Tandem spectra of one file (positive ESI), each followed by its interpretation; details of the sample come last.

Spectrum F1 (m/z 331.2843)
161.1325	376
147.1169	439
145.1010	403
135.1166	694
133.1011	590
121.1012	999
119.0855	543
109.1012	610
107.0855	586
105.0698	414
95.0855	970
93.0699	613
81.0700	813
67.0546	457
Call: Likely formula C19H38O4 ([M+H]+, ion C19H39O4+). (p = 0.82). RT = 360 s.
Peak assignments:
  67.0546 C5H7+
  81.0700 C6H9+
  93.0699 C7H9+
  95.0855 C7H11+
  105.0698 C8H9+
  107.0855 C8H11+
  109.1012 C8H13+
  119.0855 C9H11+
  145.1010 C11H13+ (C8H26O4 lost)
  147.1169 C11H15+ (C8H24O4 lost)
  161.1325 C12H17+ (C7H22O4 lost)

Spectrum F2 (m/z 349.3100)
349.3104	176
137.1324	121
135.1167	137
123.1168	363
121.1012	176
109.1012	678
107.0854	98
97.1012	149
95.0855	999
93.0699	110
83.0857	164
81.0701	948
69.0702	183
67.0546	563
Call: Composition C23H41O2+; not identified further. (p = 1.00). RT = 360 s.
Peak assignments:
  67.0546 C5H7+
  69.0702 C5H9+
  81.0701 C6H9+
  83.0857 C6H11+
  93.0699 C7H9+
  95.0855 C7H11+
  97.1012 C7H13+
  107.0854 C8H11+
  109.1012 C8H13+
  137.1324 C10H17+
  349.3104 precursor

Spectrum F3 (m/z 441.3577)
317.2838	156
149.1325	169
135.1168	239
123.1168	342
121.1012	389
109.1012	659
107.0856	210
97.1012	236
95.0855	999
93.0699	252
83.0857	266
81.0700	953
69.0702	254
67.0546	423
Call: Ion formula probably C26H49O5+. (p = 0.63). RT = 361 s.
Peak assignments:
  67.0546 C5H7+
  69.0702 C5H9+
  81.0700 C6H9+
  83.0857 C6H11+
  93.0699 C7H9+
  95.0855 C7H11+
  97.1012 C7H13+
  107.0856 C8H11+
  109.1012 C8H13+
  149.1325 C11H17+

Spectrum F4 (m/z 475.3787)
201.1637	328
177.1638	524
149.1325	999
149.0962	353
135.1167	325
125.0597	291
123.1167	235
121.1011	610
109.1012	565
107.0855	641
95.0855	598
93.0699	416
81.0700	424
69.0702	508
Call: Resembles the [M+H]+ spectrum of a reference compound (CC(C(O)C=CC(C)(C)O)C1CCC2(C)C3C(=O)C=C4C(CCC(O)C4(C)C)C3(C)CCC12C, m/z 473.3625); the precursor differs by +H2. (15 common, 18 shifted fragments) Ion C30H51O4+, neutral C30H50O4. Most simply two more hydrogens (a reduced form), position undetermined. Treat the relationship as a lead only. RT = 361 s.
Peak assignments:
  69.0702 C5H9+
  81.0700 C6H9+
  93.0699 C7H9+
  95.0855 C7H11+
  107.0855 C8H11+
  109.1012 C8H13+
  149.0962 C10H13O+
  149.1325 C11H17+
  177.1638 C13H21+
  201.1637 C15H21+

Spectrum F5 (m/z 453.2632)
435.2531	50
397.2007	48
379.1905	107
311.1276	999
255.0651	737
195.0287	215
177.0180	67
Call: Composition C28H37O5+; not identified further. Likely class: Benzene and substituted derivatives. (p = 0.91). RT = 362 s.
Peak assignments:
  177.0180 C9H5O4+
  195.0287 C9H7O5+
  255.0651 C15H11O4+ (C13H26O lost)
  311.1276 C19H19O4+ (C9H18O lost)
  379.1905 C24H27O4+ (C4H10O lost)
  397.2007 C24H29O5+ (C4H8 lost)
  435.2531 C28H35O4+ (H2O lost)

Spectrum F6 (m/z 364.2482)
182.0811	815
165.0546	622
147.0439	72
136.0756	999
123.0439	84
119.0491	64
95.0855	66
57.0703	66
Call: Neutral formula C21H33NO4 ([M+H]+); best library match N-Dodecanoyl-L-Tyrosine, SMILES O=C(O)C(Cc1ccc(O)cc1)NC(=O)CCCCCCCCCCC. Chain, branch and double-bond positions are not determined. Belongs to Organic acids and derivatives > Carboxylic acids and derivatives. RT = 363 s.
Peak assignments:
  57.0703 C4H9+
  95.0855 C7H11+
  119.0491 C8H7O+
  123.0439 C7H7O2+
  136.0756 C8H10NO+
  147.0439 C9H7O2+
  165.0546 C9H9O3+ (C12H25NO lost)
  182.0811 C9H12NO3+ (C12H22O lost)

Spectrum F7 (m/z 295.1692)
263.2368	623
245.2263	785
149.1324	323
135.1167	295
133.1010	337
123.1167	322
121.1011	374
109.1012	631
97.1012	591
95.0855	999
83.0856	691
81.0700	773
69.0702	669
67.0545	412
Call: Composition C20H23O2+; not identified further. Another ion of the same compound would help confirm this. (p = 0.94). RT = 364 s.
Peak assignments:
  67.0545 C5H7+
  69.0702 C5H9+
  81.0700 C6H9+
  83.0856 C6H11+
  95.0855 C7H11+
  97.1012 C7H13+ (C13H10O2 lost)
  109.1012 C8H13+ (C12H10O2 lost)
  149.1324 C11H17+ (C9H6O2 lost)

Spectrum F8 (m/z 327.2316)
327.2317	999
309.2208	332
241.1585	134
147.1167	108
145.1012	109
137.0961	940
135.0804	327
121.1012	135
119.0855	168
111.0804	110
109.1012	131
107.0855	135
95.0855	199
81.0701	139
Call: Composition C22H31O2+; not identified further. (p = 1.00). RT = 364 s.
Peak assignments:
  81.0701 C6H9+
  95.0855 C7H11+
  107.0855 C8H11+
  109.1012 C8H13+
  111.0804 C7H11O+
  119.0855 C9H11+
  135.0804 C9H11O+ (C13H20O lost)
  137.0961 C9H13O+ (C13H18O lost)
  145.1012 C11H13+ (C11H18O2 lost)
  147.1167 C11H15+ (C11H16O2 lost)
  241.1585 C17H21O+ (C5H10O lost)
  309.2208 C22H29O+ (H2O lost)
  327.2317 precursor

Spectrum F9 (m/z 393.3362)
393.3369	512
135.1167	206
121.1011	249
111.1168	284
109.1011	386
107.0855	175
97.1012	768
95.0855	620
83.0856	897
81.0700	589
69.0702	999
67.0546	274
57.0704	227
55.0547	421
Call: Composition C25H45O3+; not identified further. Likely class: Glycerolipids. (p = 1.00). RT = 364 s.
Peak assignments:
  55.0547 C4H7+
  57.0704 C4H9+
  67.0546 C5H7+
  69.0702 C5H9+
  81.0700 C6H9+
  83.0856 C6H11+
  95.0855 C7H11+
  97.1012 C7H13+
  107.0855 C8H11+
  109.1011 C8H13+
  111.1168 C8H15+
  393.3369 precursor

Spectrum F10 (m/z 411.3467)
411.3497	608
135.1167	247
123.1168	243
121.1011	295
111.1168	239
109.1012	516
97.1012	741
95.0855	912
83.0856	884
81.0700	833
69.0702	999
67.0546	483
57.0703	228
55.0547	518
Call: Unknown. RT = 365 s

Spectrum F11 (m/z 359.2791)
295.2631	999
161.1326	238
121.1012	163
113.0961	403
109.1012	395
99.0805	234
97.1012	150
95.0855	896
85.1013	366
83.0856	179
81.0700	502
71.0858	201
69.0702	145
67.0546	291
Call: Likely formula C20H38O5 ([M+H]+, ion C20H39O5+). (p = 0.96). RT = 366 s.
Peak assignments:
  67.0546 C5H7+
  69.0702 C5H9+
  71.0858 C5H11+
  81.0700 C6H9+
  83.0856 C6H11+
  85.1013 C6H13+
  95.0855 C7H11+
  97.1012 C7H13+
  99.0805 C6H11O+
  109.1012 C8H13+
  113.0961 C7H13O+
  161.1326 C12H17+ (C8H22O5 lost)
  295.2631 C19H35O2+ (CH2O2 + H2O lost)

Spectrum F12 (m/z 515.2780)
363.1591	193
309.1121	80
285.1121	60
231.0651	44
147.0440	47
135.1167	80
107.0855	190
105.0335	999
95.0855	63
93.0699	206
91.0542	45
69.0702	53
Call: Composition C33H39O5+; not identified further. (p = 0.91). RT = 366 s.
Peak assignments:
  69.0702 C5H9+
  91.0542 C7H7+
  93.0699 C7H9+
  95.0855 C7H11+
  105.0335 C7H5O+
  107.0855 C8H11+
  147.0440 C9H7O2+
  231.0651 C13H11O4+
  285.1121 C17H17O4+
  309.1121 C19H17O4+
  363.1591 C23H23O4+ (C10H16O lost)

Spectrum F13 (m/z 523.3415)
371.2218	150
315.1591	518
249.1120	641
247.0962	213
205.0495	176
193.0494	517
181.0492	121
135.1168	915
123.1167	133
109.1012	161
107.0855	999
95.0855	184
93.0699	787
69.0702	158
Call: Level 4: C33H47O5+. RT = 368 s.
Peak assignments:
  69.0702 C5H9+
  93.0699 C7H9+
  95.0855 C7H11+
  107.0855 C8H11+
  109.1012 C8H13+
  181.0492 C9H9O4+
  193.0494 C10H9O4+
  205.0495 C11H9O4+
  247.0962 C14H15O4+
  249.1120 C14H17O4+
  315.1591 C19H23O4+
  371.2218 C23H31O4+ (C10H16O lost)

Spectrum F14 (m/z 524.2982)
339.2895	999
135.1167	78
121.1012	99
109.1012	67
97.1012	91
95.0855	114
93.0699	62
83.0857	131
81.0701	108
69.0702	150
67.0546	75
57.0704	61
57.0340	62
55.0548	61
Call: Composition C24H47NO9P+; not identified further. Likely class: Glycerophospholipids. (p = 1.00). RT = 371 s.
Peak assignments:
  55.0548 C4H7+
  57.0340 C3H5O+
  57.0704 C4H9+
  67.0546 C5H7+
  69.0702 C5H9+
  81.0701 C6H9+
  83.0857 C6H11+
  93.0699 C7H9+
  95.0855 C7H11+
  97.1012 C7H13+
  109.1012 C8H13+
  339.2895 C21H39O3+ (C3H8NO6P lost)

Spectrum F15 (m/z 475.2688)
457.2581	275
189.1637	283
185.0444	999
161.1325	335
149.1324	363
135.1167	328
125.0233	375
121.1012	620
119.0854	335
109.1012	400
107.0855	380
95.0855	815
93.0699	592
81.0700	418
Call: Composition C27H39O7+; not identified further. Likely class: Prenol lipids. (p = 0.99). RT = 371 s.
Peak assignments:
  81.0700 C6H9+
  93.0699 C7H9+
  95.0855 C7H11+
  107.0855 C8H11+
  109.1012 C8H13+
  119.0854 C9H11+
  125.0233 C6H5O3+
  149.1324 C11H17+
  161.1325 C12H17+
  185.0444 C8H9O5+
  189.1637 C14H21+
  457.2581 C27H37O6+ (H2O lost)

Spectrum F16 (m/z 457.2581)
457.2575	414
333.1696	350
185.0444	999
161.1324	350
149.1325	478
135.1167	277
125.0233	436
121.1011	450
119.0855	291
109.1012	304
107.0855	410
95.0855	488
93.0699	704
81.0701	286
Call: Composition C27H37O6+; not identified further. (p = 0.98). RT = 372 s.
Peak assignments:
  81.0701 C6H9+
  93.0699 C7H9+
  95.0855 C7H11+
  107.0855 C8H11+
  109.1012 C8H13+
  119.0855 C9H11+
  125.0233 C6H5O3+
  149.1325 C11H17+
  161.1324 C12H17+
  185.0444 C8H9O5+
  333.1696 C19H25O5+ (C8H12O lost)
  457.2575 precursor

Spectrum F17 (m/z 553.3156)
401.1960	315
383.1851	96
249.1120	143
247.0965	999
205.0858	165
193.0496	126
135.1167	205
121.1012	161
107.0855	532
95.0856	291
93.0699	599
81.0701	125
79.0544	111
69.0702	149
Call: Ion formula probably C33H45O7+. (p = 0.80). RT = 373 s.
Peak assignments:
  69.0702 C5H9+
  79.0544 C6H7+
  81.0701 C6H9+
  93.0699 C7H9+
  95.0856 C7H11+
  107.0855 C8H11+
  193.0496 C10H9O4+
  205.0858 C12H13O3+
  247.0965 C14H15O4+
  249.1120 C14H17O4+
  383.1851 C23H27O5+ (C10H18O2 lost)
  401.1960 C23H29O6+ (C10H16O lost)

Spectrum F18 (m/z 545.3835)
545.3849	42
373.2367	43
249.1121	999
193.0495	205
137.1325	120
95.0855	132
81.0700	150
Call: Composition C33H53O6+; not identified further. (p = 0.91). RT = 373 s.
Peak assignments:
  81.0700 C6H9+
  95.0855 C7H11+
  137.1325 C10H17+
  193.0495 C10H9O4+
  249.1121 C14H17O4+
  373.2367 C23H33O4+ (C10H20O2 lost)
  545.3849 precursor

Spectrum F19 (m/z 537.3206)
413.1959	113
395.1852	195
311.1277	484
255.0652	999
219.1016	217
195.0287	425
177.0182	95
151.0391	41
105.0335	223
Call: Likely formula C33H44O6 ([M+H]+, ion C33H45O6+). (p = 0.95). RT = 373 s.
Peak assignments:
  105.0335 C7H5O+
  151.0391 C8H7O3+
  177.0182 C9H5O4+
  195.0287 C9H7O5+
  219.1016 C13H15O3+
  255.0652 C15H11O4+
  311.1277 C19H19O4+
  395.1852 C24H27O5+ (C9H18O lost)
  413.1959 C24H29O6+ (C9H16 lost)

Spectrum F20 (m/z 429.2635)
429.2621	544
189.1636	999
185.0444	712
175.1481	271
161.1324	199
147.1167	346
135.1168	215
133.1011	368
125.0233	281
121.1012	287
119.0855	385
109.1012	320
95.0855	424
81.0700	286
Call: Composition C26H37O5+; not identified further. (p = 0.98). RT = 374 s.
Peak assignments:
  81.0700 C6H9+
  95.0855 C7H11+
  109.1012 C8H13+
  119.0855 C9H11+
  125.0233 C6H5O3+
  147.1167 C11H15+
  161.1324 C12H17+
  175.1481 C13H19+
  185.0444 C8H9O5+
  189.1636 C14H21+
  429.2621 precursor

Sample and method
Source given for the study: environmental samples
Instrument: Q Exactive
Sample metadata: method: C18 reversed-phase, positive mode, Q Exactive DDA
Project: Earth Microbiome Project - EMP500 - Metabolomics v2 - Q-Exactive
